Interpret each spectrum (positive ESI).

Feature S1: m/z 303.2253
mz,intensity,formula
84.0809,100,C5H10N+
303.2271,81,C15H31N2O4+ precursor
130.0863,64,C6H12NO2+
243.1704,39,C12H23N2O3+ (C3H8O lost)
86.0964,25,C5H12N+
129.1021,16,C6H13N2O+
147.1130,15,C6H15N2O2+
72.0811,15,C4H10N+
128.0706,15,C6H10NO2+
281.0363,14,
158.1178,14,C8H16NO2+
70.0656,12,C4H8N+
156.1386,7,C9H18NO+
263.0266,6,
Which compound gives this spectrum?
C15H31N2O4+; most likely C15H30N2O4 as [M+H]+. No structure assigned. Likely class: Carboxylic acids and derivatives. Eluted at 82 s.
Structure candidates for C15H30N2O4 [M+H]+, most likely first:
  CCCCCCC(O)CC(=O)NC(CCCCN)C(=O)O (in silico), p=0.14
  3-hydroxydecanoyl ornithine, CCCCCCCC(O)CC(=O)NC(CCCN)C(=O)O, p=0.11
  something else, p=0.75

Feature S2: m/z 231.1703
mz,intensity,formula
86.0965,100,C5H12N+
214.1439,95,C11H20NO3+ (NH3 lost)
118.0862,55,C5H12NO2+
100.0756,53,C5H10NO+
231.1705,43,C11H23N2O3+ precursor
84.0808,21,C5H10N+
168.1383,21,C10H18NO+ (CH5NO2 lost)
215.1464,17,
101.0596,16,C5H9O2+
208.9554,16,
132.1016,13,C6H14NO2+ (C5H9NO lost)
84.9596,8,
87.1000,7,
192.9102,7,
Annotation?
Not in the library, but it fragments like H-Lys-Leu-OH (CC(C)CC(NC(=O)C(N)CCCCN)C(=O)O) offset by -29.0265 = -CH3N. Likely C11H22N2O3, observed as [M+H]+. Treat the relationship as a lead only. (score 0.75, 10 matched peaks). Eluted at 83 s.

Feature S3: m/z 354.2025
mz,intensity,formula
354.2024,100,C17H28N3O5+ precursor
110.0712,36,C5H8N3+
308.1961,34,C16H26N3O3+ (CH2O2 lost)
156.0768,17,C6H10N3O2+
95.0604,7,C5H7N2+
309.2024,6,
112.0869,5,C5H10N3+
310.2122,2,C16H28N3O3+ (CO2 lost)
252.1701,2,
139.1118,2,
121.1013,2,
290.1855,2,
111.0745,2,
83.0605,2,C4H7N2+
Which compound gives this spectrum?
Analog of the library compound (CCCCCC(CC)NC(Cc1cnc[nH]1)C(=O)O); mass difference +86.0004, +C3H2O3. Likely C17H27N3O5, observed as [M+H]+. The link is tentative. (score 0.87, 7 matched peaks). Eluted at 77 s.

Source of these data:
Sample origin: Mus musculus
MS platform: Q Exactive
Preparation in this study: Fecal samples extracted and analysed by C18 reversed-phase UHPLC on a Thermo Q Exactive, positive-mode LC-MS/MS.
Medium: regular chow diet
Strain: C57BL/6N
Method: C18 RP UHPLC, Q Exactive, positive mode
Material: feces
Treatment: sleep disruption
Time: before sleep disruption
Latitude and longitude as deposited: 42.06 N, 87.67 W
Title: ONR MouseStudy
